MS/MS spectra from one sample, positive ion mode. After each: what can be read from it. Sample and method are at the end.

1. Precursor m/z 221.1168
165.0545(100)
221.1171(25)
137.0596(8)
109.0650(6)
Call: Ion formula C13H17O3+; adduct and structure open. CE 27.5.
Peak assignments: 109.0650 = C7H9O+ | 137.0596 = C8H9O2+ (loss of C5H8O) | 165.0545 = C9H9O3+ (loss of C4H8) | 221.1171 = C13H17O3+ precursor

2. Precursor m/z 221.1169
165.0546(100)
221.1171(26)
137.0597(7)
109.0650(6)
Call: Ion formula C13H17O3+; adduct and structure open. CE 27.5.
Peak assignments: 109.0650 = C7H9O+ | 137.0597 = C8H9O2+ (loss of C5H8O) | 165.0546 = C9H9O3+ (loss of C4H8) | 221.1171 = C13H17O3+ precursor

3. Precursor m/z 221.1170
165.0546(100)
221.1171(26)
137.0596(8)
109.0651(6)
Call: Ion formula C13H17O3+; adduct and structure open. CE 27.5.
Peak assignments: 109.0651 = C7H9O+ | 137.0596 = C8H9O2+ (loss of C5H8O) | 165.0546 = C9H9O3+ (loss of C4H8) | 221.1171 = C13H17O3+ precursor

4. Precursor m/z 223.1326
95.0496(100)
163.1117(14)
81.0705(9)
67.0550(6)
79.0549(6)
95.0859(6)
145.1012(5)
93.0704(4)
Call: Ion formula C13H19O3+; adduct and structure open. CE 27.5.
Peak assignments: 67.0550 = C5H7+ | 79.0549 = C6H7+ | 81.0705 = C6H9+ | 93.0704 = C7H9+ | 95.0496 = C6H7O+ | 95.0859 = C7H11+ | 145.1012 = C11H13+ (loss of C2H6O3) | 163.1117 = C11H15O+ (loss of C2H4O2)

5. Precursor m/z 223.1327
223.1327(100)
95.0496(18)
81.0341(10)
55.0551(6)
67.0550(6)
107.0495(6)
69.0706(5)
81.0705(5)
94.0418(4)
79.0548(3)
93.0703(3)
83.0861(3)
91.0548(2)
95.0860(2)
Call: Ion formula C13H19O3+; adduct and structure open. CE 27.5.
Peak assignments: 55.0551 = C4H7+ | 67.0550 = C5H7+ | 69.0706 = C5H9+ | 79.0548 = C6H7+ | 81.0341 = C5H5O+ | 81.0705 = C6H9+ | 83.0861 = C6H11+ | 91.0548 = C7H7+ | 93.0703 = C7H9+ | 94.0418 = C6H6O+• | 95.0496 = C6H7O+ | 95.0860 = C7H11+ | 107.0495 = C7H7O+ | 223.1327 = C13H19O3+ precursor

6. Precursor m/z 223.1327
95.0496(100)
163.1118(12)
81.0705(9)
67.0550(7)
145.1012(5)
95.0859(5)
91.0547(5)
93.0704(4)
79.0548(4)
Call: Ion formula C13H19O3+; adduct and structure open. CE 27.5.
Peak assignments: 67.0550 = C5H7+ | 79.0548 = C6H7+ | 81.0705 = C6H9+ | 91.0547 = C7H7+ | 93.0704 = C7H9+ | 95.0496 = C6H7O+ | 95.0859 = C7H11+ | 145.1012 = C11H13+ (loss of C2H6O3) | 163.1118 = C11H15O+ (loss of C2H4O2)

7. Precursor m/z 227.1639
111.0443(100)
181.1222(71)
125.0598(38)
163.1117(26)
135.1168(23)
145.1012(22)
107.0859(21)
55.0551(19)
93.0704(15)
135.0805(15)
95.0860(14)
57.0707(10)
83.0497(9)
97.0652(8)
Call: Ion formula C13H23O3+; adduct and structure open. CE 27.5.
Peak assignments: 55.0551 = C4H7+ | 57.0707 = C4H9+ | 83.0497 = C5H7O+ | 93.0704 = C7H9+ | 95.0860 = C7H11+ | 97.0652 = C6H9O+ | 107.0859 = C8H11+ | 111.0443 = C6H7O2+ | 125.0598 = C7H9O2+ | 135.1168 = C10H15+ (loss of C3H8O3) | 145.1012 = C11H13+ (loss of C2H10O3) | 163.1117 = C11H15O+ (loss of C2H8O2) | 181.1222 = C11H17O2+ (loss of C2H6O)

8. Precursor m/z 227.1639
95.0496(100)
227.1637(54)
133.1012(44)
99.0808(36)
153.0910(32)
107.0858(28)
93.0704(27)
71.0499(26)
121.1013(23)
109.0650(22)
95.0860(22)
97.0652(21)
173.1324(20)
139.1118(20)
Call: Ion C13H23O3+, likely [M+H]+ of C13H22O3; structure open. CE 27.5.
Peak assignments: 71.0499 = C4H7O+ | 93.0704 = C7H9+ | 95.0496 = C6H7O+ | 95.0860 = C7H11+ | 97.0652 = C6H9O+ | 99.0808 = C6H11O+ | 107.0858 = C8H11+ | 109.0650 = C7H9O+ | 121.1013 = C9H13+ | 133.1012 = C10H13+ (loss of C3H10O3) | 139.1118 = C9H15O+ (loss of C4H8O2) | 153.0910 = C9H13O2+ (loss of C4H10O) | 173.1324 = C13H17+ (loss of 3 H2O) | 227.1637 = C13H23O3+ precursor

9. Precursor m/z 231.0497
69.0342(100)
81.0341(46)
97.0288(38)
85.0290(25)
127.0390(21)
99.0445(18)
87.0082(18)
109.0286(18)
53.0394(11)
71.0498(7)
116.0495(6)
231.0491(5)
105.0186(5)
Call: Ion formula C9H11O7+; adduct and structure open. CE 27.5.
Structure candidates, most likely first: O=C(O)CC(=O)OCC1OC(O)C(O)C(O)C1O as [M+H-2H2O]+, p=0.44 | O=C1CC(=O)OC2C(O)C(O)OC(CO1)C2O as [M+H-H2O]+, p=0.05 | something else, p=0.51
Peak assignments: 53.0394 = C4H5+ | 69.0342 = C4H5O+ | 71.0498 = C4H7O+ | 81.0341 = C5H5O+ | 85.0290 = C4H5O2+ | 87.0082 = C3H3O3+ | 97.0288 = C5H5O2+ | 99.0445 = C5H7O2+ | 105.0186 = C3H5O4+ | 109.0286 = C6H5O2+ | 127.0390 = C6H7O3+ | 231.0491 = C9H11O7+ precursor

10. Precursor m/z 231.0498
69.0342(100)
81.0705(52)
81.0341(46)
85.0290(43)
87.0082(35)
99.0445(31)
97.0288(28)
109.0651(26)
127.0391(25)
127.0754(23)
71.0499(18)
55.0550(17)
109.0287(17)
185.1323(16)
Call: Ion formula C9H11O7+; adduct and structure open. CE 27.5.
Structure candidates, most likely first: O=C(O)CC(=O)OCC1OC(O)C(O)C(O)C1O as [M+H-2H2O]+, p=0.44 | O=C1CC(=O)OC2C(O)C(O)OC(CO1)C2O as [M+H-H2O]+, p=0.05 | something else, p=0.51
Peak assignments: 55.0550 = C4H7+ | 69.0342 = C4H5O+ | 71.0499 = C4H7O+ | 81.0341 = C5H5O+ | 81.0705 = C6H9+ | 85.0290 = C4H5O2+ | 87.0082 = C3H3O3+ | 97.0288 = C5H5O2+ | 99.0445 = C5H7O2+ | 109.0287 = C6H5O2+ | 109.0651 = C7H9O+ | 127.0391 = C6H7O3+

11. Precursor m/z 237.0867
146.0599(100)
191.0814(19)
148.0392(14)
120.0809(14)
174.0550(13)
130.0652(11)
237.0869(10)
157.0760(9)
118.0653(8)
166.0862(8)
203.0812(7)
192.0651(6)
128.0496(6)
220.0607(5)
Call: Ion C11H13N2O4+, likely [M+H]+ of C11H12N2O4; structure open. CE 27.5.
Structure candidates for C11H12N2O4 [M+H]+, most likely first: O=C(O)C1CC2(OO)c3ccccc3NC2N1, p=0.22 | NC(CC12OOC1Nc1ccccc12)C(=O)O, p=0.11 | Formylkynurenine, NC(CC(=O)c1ccccc1NC=O)C(=O)O, p=0.08 | O=C(O)C1CC2c3ccccc3N(O)C2(O)N1, p=0.07 | 2-amino-3-[(3S)-3-hydroperoxyindol-3-yl]propanoic acid, NC(CC1(OO)C=Nc2ccccc21)C(=O)O, p=0.06 | something else, p=0.46
Peak assignments: 118.0653 = C8H8N+ | 120.0809 = C8H10N+ | 128.0496 = C9H6N+ | 130.0652 = C9H8N+ | 146.0599 = C9H8NO+ (loss of C2H5NO3) | 148.0392 = C8H6NO2+ (loss of C3H7NO2) | 157.0760 = C10H9N2+ (loss of CH4O4) | 166.0862 = C9H12NO2+ (loss of C2HNO2) | 174.0550 = C10H8NO2+ (loss of CH5NO2) | 191.0814 = C10H11N2O2+ (loss of CH2O2) | 192.0651 = C10H10NO3+ (loss of CH3NO) | 220.0607 = C11H10NO4+ (loss of NH3) | 237.0869 = C11H13N2O4+ precursor

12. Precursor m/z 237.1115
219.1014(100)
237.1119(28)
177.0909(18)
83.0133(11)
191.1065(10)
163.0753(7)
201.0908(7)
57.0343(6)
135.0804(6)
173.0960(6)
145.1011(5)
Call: Ion C13H17O4+, likely [M+H]+ of C13H16O4; structure open. CE 27.5.
Peak assignments: 57.0343 = C3H5O+ | 83.0133 = C4H3O2+ | 135.0804 = C9H11O+ | 145.1011 = C11H13+ (loss of C2H4O4) | 163.0753 = C10H11O2+ (loss of C3H6O2) | 173.0960 = C12H13O+ (loss of CH2O2 + H2O) | 177.0909 = C11H13O2+ (loss of C2H4O2) | 191.1065 = C12H15O2+ (loss of CH2O2) | 201.0908 = C13H13O2+ (loss of 2 H2O) | 219.1014 = C13H15O3+ (loss of H2O) | 237.1119 = C13H17O4+ precursor

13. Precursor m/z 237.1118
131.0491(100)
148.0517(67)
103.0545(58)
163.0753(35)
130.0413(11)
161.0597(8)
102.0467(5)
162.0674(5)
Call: Ion formula C13H17O4+; adduct and structure open. CE 27.5.
Peak assignments: 103.0545 = C8H7+ | 130.0413 = C9H6O+• | 131.0491 = C9H7O+ | 148.0517 = C9H8O2+• | 161.0597 = C10H9O2+ (loss of C3H8O2) | 163.0753 = C10H11O2+ (loss of C3H6O2)

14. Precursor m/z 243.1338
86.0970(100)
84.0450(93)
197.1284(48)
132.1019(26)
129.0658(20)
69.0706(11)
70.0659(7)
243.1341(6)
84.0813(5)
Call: Ion C11H19N2O4+, likely [M+H]+ of C11H18N2O4; structure open. CE 27.5.
Structure candidates for C11H18N2O4 [M+H]+, most likely first: 3-(5-butan-2-yl-3,6-dioxopiperazin-2-yl)propanoic acid, CCC(C)C1NC(=O)C(CCC(=O)O)NC1=O, p=0.07 | PyroglutamylIsoleucine, CCC(C)C(NC(=O)C1CCC(=O)N1)C(=O)O, p=0.06 | Pyroglutamylleucine, CC(C)CC(NC(=O)C1CCC(=O)N1)C(=O)O, p=0.05 | something else, p=0.82
Peak assignments: 69.0706 = C5H9+ | 70.0659 = C4H8N+ | 84.0450 = C4H6NO+ | 84.0813 = C5H10N+ | 86.0970 = C5H12N+ | 129.0658 = C5H9N2O2+ | 132.1019 = C6H14NO2+ | 197.1284 = C10H17N2O2+ (loss of CH2O2) | 243.1341 = C11H19N2O4+ precursor

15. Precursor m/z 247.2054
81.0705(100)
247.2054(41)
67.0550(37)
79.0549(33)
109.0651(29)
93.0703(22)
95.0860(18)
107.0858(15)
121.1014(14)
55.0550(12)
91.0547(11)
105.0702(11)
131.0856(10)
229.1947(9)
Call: Ion formula C17H27O+; adduct and structure open. CE 27.5.
Peak assignments: 55.0550 = C4H7+ | 67.0550 = C5H7+ | 79.0549 = C6H7+ | 81.0705 = C6H9+ | 91.0547 = C7H7+ | 93.0703 = C7H9+ | 95.0860 = C7H11+ | 105.0702 = C8H9+ | 107.0858 = C8H11+ | 109.0651 = C7H9O+ | 121.1014 = C9H13+ | 131.0856 = C10H11+ | 229.1947 = C17H25+ (loss of H2O) | 247.2054 = C17H27O+ precursor

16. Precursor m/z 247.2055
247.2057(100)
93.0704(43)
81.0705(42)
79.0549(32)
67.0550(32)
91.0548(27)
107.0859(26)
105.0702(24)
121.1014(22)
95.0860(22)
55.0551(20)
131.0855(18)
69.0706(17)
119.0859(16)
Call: Ion formula C17H27O+; adduct and structure open. CE 27.5.
Peak assignments: 55.0551 = C4H7+ | 67.0550 = C5H7+ | 69.0706 = C5H9+ | 79.0549 = C6H7+ | 81.0705 = C6H9+ | 91.0548 = C7H7+ | 93.0704 = C7H9+ | 95.0860 = C7H11+ | 105.0702 = C8H9+ | 107.0859 = C8H11+ | 119.0859 = C9H11+ | 121.1014 = C9H13+ | 131.0855 = C10H11+ | 247.2057 = C17H27O+ precursor

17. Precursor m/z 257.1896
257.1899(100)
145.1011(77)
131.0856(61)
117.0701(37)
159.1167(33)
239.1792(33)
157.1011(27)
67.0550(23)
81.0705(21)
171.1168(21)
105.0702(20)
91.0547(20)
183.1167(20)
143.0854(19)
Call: Ion formula C18H25O+; adduct and structure open. CE 27.5.
Peak assignments: 67.0550 = C5H7+ | 81.0705 = C6H9+ | 91.0547 = C7H7+ | 105.0702 = C8H9+ | 117.0701 = C9H9+ | 131.0856 = C10H11+ | 143.0854 = C11H11+ | 145.1011 = C11H13+ | 157.1011 = C12H13+ | 159.1167 = C12H15+ (loss of C6H10O) | 171.1168 = C13H15+ (loss of C5H10O) | 183.1167 = C14H15+ (loss of C4H10O) | 239.1792 = C18H23+ (loss of H2O) | 257.1899 = C18H25O+ precursor

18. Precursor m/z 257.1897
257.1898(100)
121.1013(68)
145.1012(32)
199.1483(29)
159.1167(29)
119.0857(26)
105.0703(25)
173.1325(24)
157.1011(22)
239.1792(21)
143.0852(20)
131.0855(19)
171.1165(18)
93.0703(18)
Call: Ion formula C18H25O+; adduct and structure open. Class: Prenol lipids. CE 27.5.
Peak assignments: 93.0703 = C7H9+ | 105.0703 = C8H9+ | 119.0857 = C9H11+ | 121.1013 = C9H13+ | 131.0855 = C10H11+ | 143.0852 = C11H11+ | 145.1012 = C11H13+ | 157.1011 = C12H13+ | 159.1167 = C12H15+ (loss of C6H10O) | 171.1165 = C13H15+ (loss of C5H10O) | 173.1325 = C13H17+ (loss of C5H8O) | 199.1483 = C15H19+ (loss of C3H6O) | 239.1792 = C18H23+ (loss of H2O) | 257.1898 = C18H25O+ precursor

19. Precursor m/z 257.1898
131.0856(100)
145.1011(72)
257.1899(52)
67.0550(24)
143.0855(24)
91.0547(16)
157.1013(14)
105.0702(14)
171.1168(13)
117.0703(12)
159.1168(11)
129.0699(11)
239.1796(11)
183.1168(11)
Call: Ion formula C18H25O+; adduct and structure open. CE 27.5.
Peak assignments: 67.0550 = C5H7+ | 91.0547 = C7H7+ | 105.0702 = C8H9+ | 117.0703 = C9H9+ | 129.0699 = C10H9+ | 131.0856 = C10H11+ | 143.0855 = C11H11+ | 145.1011 = C11H13+ | 157.1013 = C12H13+ | 159.1168 = C12H15+ (loss of C6H10O) | 171.1168 = C13H15+ (loss of C5H10O) | 183.1168 = C14H15+ (loss of C4H10O) | 239.1796 = C18H23+ (loss of H2O) | 257.1899 = C18H25O+ precursor

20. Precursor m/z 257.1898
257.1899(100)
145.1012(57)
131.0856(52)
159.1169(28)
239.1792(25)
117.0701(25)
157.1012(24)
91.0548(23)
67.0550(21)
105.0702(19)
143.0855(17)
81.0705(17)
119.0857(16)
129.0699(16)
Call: Ion formula C18H25O+; adduct and structure open. CE 27.5.
Peak assignments: 67.0550 = C5H7+ | 81.0705 = C6H9+ | 91.0548 = C7H7+ | 105.0702 = C8H9+ | 117.0701 = C9H9+ | 119.0857 = C9H11+ | 129.0699 = C10H9+ | 131.0856 = C10H11+ | 143.0855 = C11H11+ | 145.1012 = C11H13+ | 157.1012 = C12H13+ | 159.1169 = C12H15+ (loss of C6H10O) | 239.1792 = C18H23+ (loss of H2O) | 257.1899 = C18H25O+ precursor

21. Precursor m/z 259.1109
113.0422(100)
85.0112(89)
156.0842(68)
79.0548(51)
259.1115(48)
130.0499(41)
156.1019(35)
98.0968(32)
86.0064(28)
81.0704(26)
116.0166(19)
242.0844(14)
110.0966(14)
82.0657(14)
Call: Ion C11H19N2O3S+, likely [M+H]+ of C11H18N2O3S; structure open. CE 27.5.
Peak assignments: 79.0548 = C6H7+ | 81.0704 = C6H9+ | 82.0657 = C5H8N+ | 85.0112 = C4H5S+ | 86.0064 = C3H4NS+ | 98.0968 = C6H12N+ | 110.0966 = C7H12N+ | 113.0422 = C6H9S+ | 116.0166 = C4H6NOS+ | 130.0499 = C5H8NO3+ | 156.0842 = C8H14NS+ | 156.1019 = C8H14NO2+ | 242.0844 = C11H16NO3S+ (loss of NH3) | 259.1115 = C11H19N2O3S+ precursor

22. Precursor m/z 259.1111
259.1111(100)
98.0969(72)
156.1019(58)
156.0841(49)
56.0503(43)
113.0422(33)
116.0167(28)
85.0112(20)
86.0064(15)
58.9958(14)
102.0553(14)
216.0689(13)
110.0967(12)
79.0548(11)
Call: Ion C11H19N2O3S+, likely [M+H]+ of C11H18N2O3S; structure open. Class: Carboxylic acids and derivatives. CE 27.5.
Peak assignments: 56.0503 = C3H6N+ | 58.9958 = C2H3S+ | 79.0548 = C6H7+ | 85.0112 = C4H5S+ | 86.0064 = C3H4NS+ | 98.0969 = C6H12N+ | 102.0553 = C4H8NO2+ | 110.0967 = C7H12N+ | 113.0422 = C6H9S+ | 116.0167 = C4H6NOS+ | 156.0841 = C8H14NS+ | 156.1019 = C8H14NO2+ | 216.0689 = C9H14NO3S+ (loss of C2H5N) | 259.1111 = C11H19N2O3S+ precursor

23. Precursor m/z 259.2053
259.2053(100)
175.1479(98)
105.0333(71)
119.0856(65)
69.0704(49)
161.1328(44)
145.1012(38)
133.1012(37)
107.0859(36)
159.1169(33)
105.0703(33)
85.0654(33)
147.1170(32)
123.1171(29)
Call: Ion formula C18H27O+; adduct and structure open. CE 27.5.
Peak assignments: 69.0704 = C5H9+ | 85.0654 = C5H9O+ | 105.0333 = C7H5O+ | 105.0703 = C8H9+ | 107.0859 = C8H11+ | 119.0856 = C9H11+ | 123.1171 = C9H15+ | 133.1012 = C10H13+ | 145.1012 = C11H13+ | 147.1170 = C11H15+ | 159.1169 = C12H15+ | 161.1328 = C12H17+ (loss of C6H10O) | 175.1479 = C13H19+ (loss of C5H8O) | 259.2053 = C18H27O+ precursor

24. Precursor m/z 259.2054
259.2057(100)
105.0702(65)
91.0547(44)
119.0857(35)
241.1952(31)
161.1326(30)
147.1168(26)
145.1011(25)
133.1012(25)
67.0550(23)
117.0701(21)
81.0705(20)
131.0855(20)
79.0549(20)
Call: Ion formula C18H27O+; adduct and structure open. CE 27.5.
Peak assignments: 67.0550 = C5H7+ | 79.0549 = C6H7+ | 81.0705 = C6H9+ | 91.0547 = C7H7+ | 105.0702 = C8H9+ | 117.0701 = C9H9+ | 119.0857 = C9H11+ | 131.0855 = C10H11+ | 133.1012 = C10H13+ | 145.1011 = C11H13+ | 147.1168 = C11H15+ | 161.1326 = C12H17+ (loss of C6H10O) | 241.1952 = C18H25+ (loss of H2O) | 259.2057 = C18H27O+ precursor

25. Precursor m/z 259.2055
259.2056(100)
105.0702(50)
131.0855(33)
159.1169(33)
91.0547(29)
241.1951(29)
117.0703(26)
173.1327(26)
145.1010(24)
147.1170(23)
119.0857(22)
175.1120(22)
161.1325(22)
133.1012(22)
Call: Ion formula C18H27O+; adduct and structure open. CE 27.5.
Peak assignments: 91.0547 = C7H7+ | 105.0702 = C8H9+ | 117.0703 = C9H9+ | 119.0857 = C9H11+ | 131.0855 = C10H11+ | 133.1012 = C10H13+ | 145.1010 = C11H13+ | 147.1170 = C11H15+ | 159.1169 = C12H15+ | 161.1325 = C12H17+ (loss of C6H10O) | 173.1327 = C13H17+ (loss of C5H10O) | 175.1120 = C12H15O+ (loss of C6H12) | 241.1951 = C18H25+ (loss of H2O) | 259.2056 = C18H27O+ precursor

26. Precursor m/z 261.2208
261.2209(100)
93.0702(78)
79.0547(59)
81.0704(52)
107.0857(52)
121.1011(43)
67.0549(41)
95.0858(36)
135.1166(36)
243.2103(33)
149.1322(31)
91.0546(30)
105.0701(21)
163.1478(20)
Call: Ion formula C18H29O+; adduct and structure open. CE 27.5.
Peak assignments: 67.0549 = C5H7+ | 79.0547 = C6H7+ | 81.0704 = C6H9+ | 91.0546 = C7H7+ | 93.0702 = C7H9+ | 95.0858 = C7H11+ | 105.0701 = C8H9+ | 107.0857 = C8H11+ | 121.1011 = C9H13+ | 135.1166 = C10H15+ | 149.1322 = C11H17+ | 163.1478 = C12H19+ (loss of C6H10O) | 243.2103 = C18H27+ (loss of H2O) | 261.2209 = C18H29O+ precursor

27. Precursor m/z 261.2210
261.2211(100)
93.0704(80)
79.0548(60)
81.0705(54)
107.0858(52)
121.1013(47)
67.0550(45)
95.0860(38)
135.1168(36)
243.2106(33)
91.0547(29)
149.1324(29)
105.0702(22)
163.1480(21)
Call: Ion formula C18H29O+; adduct and structure open. CE 27.5.
Peak assignments: 67.0550 = C5H7+ | 79.0548 = C6H7+ | 81.0705 = C6H9+ | 91.0547 = C7H7+ | 93.0704 = C7H9+ | 95.0860 = C7H11+ | 105.0702 = C8H9+ | 107.0858 = C8H11+ | 121.1013 = C9H13+ | 135.1168 = C10H15+ | 149.1324 = C11H17+ | 163.1480 = C12H19+ (loss of C6H10O) | 243.2106 = C18H27+ (loss of H2O) | 261.2211 = C18H29O+ precursor

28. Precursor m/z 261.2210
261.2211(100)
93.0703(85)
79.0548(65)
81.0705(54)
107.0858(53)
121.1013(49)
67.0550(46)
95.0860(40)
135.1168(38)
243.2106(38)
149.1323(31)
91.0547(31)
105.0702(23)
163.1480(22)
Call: Ion formula C18H29O+; adduct and structure open. CE 27.5.
Peak assignments: 67.0550 = C5H7+ | 79.0548 = C6H7+ | 81.0705 = C6H9+ | 91.0547 = C7H7+ | 93.0703 = C7H9+ | 95.0860 = C7H11+ | 105.0702 = C8H9+ | 107.0858 = C8H11+ | 121.1013 = C9H13+ | 135.1168 = C10H15+ | 149.1323 = C11H17+ | 163.1480 = C12H19+ (loss of C6H10O) | 243.2106 = C18H27+ (loss of H2O) | 261.2211 = C18H29O+ precursor

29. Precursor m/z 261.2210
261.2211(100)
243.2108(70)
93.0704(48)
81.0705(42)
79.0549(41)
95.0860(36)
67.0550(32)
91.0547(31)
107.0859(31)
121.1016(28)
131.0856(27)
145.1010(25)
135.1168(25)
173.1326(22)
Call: Ion formula C18H29O+; adduct and structure open. CE 27.5.
Peak assignments: 67.0550 = C5H7+ | 79.0549 = C6H7+ | 81.0705 = C6H9+ | 91.0547 = C7H7+ | 93.0704 = C7H9+ | 95.0860 = C7H11+ | 107.0859 = C8H11+ | 121.1016 = C9H13+ | 131.0856 = C10H11+ | 135.1168 = C10H15+ | 145.1010 = C11H13+ | 173.1326 = C13H17+ (loss of C5H12O) | 243.2108 = C18H27+ (loss of H2O) | 261.2211 = C18H29O+ precursor

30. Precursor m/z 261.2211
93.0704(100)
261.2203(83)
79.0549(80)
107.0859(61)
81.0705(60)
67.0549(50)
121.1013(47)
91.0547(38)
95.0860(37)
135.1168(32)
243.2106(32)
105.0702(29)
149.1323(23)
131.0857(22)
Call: Ion formula C18H29O+; adduct and structure open. CE 27.5.
Peak assignments: 67.0549 = C5H7+ | 79.0549 = C6H7+ | 81.0705 = C6H9+ | 91.0547 = C7H7+ | 93.0704 = C7H9+ | 95.0860 = C7H11+ | 105.0702 = C8H9+ | 107.0859 = C8H11+ | 121.1013 = C9H13+ | 131.0857 = C10H11+ | 135.1168 = C10H15+ | 149.1323 = C11H17+ | 243.2106 = C18H27+ (loss of H2O) | 261.2203 = C18H29O+ precursor

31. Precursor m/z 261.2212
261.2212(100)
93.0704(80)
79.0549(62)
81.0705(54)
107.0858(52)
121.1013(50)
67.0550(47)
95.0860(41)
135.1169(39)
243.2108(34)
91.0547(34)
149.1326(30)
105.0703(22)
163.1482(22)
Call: Ion formula C18H29O+; adduct and structure open. CE 27.5.
Peak assignments: 67.0550 = C5H7+ | 79.0549 = C6H7+ | 81.0705 = C6H9+ | 91.0547 = C7H7+ | 93.0704 = C7H9+ | 95.0860 = C7H11+ | 105.0703 = C8H9+ | 107.0858 = C8H11+ | 121.1013 = C9H13+ | 135.1169 = C10H15+ | 149.1326 = C11H17+ | 163.1482 = C12H19+ (loss of C6H10O) | 243.2108 = C18H27+ (loss of H2O) | 261.2212 = C18H29O+ precursor

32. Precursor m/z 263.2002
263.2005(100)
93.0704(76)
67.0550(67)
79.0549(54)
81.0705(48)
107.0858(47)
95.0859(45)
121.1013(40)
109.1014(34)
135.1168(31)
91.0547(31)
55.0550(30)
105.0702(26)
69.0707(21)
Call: Ion formula C17H27O2+; adduct and structure open. CE 27.5.
Peak assignments: 55.0550 = C4H7+ | 67.0550 = C5H7+ | 69.0707 = C5H9+ | 79.0549 = C6H7+ | 81.0705 = C6H9+ | 91.0547 = C7H7+ | 93.0704 = C7H9+ | 95.0859 = C7H11+ | 105.0702 = C8H9+ | 107.0858 = C8H11+ | 109.1014 = C8H13+ | 121.1013 = C9H13+ | 135.1168 = C10H15+ | 263.2005 = C17H27O2+ precursor

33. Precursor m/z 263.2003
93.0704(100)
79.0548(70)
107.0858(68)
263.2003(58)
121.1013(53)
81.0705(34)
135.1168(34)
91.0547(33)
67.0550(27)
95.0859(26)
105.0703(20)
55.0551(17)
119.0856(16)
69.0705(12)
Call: Ion formula C17H27O2+; adduct and structure open. CE 27.5.
Peak assignments: 55.0551 = C4H7+ | 67.0550 = C5H7+ | 69.0705 = C5H9+ | 79.0548 = C6H7+ | 81.0705 = C6H9+ | 91.0547 = C7H7+ | 93.0704 = C7H9+ | 95.0859 = C7H11+ | 105.0703 = C8H9+ | 107.0858 = C8H11+ | 119.0856 = C9H11+ | 121.1013 = C9H13+ | 135.1168 = C10H15+ | 263.2003 = C17H27O2+ precursor

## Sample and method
Study organism: Passiflora edulis
MS platform: Q Exactive
Study: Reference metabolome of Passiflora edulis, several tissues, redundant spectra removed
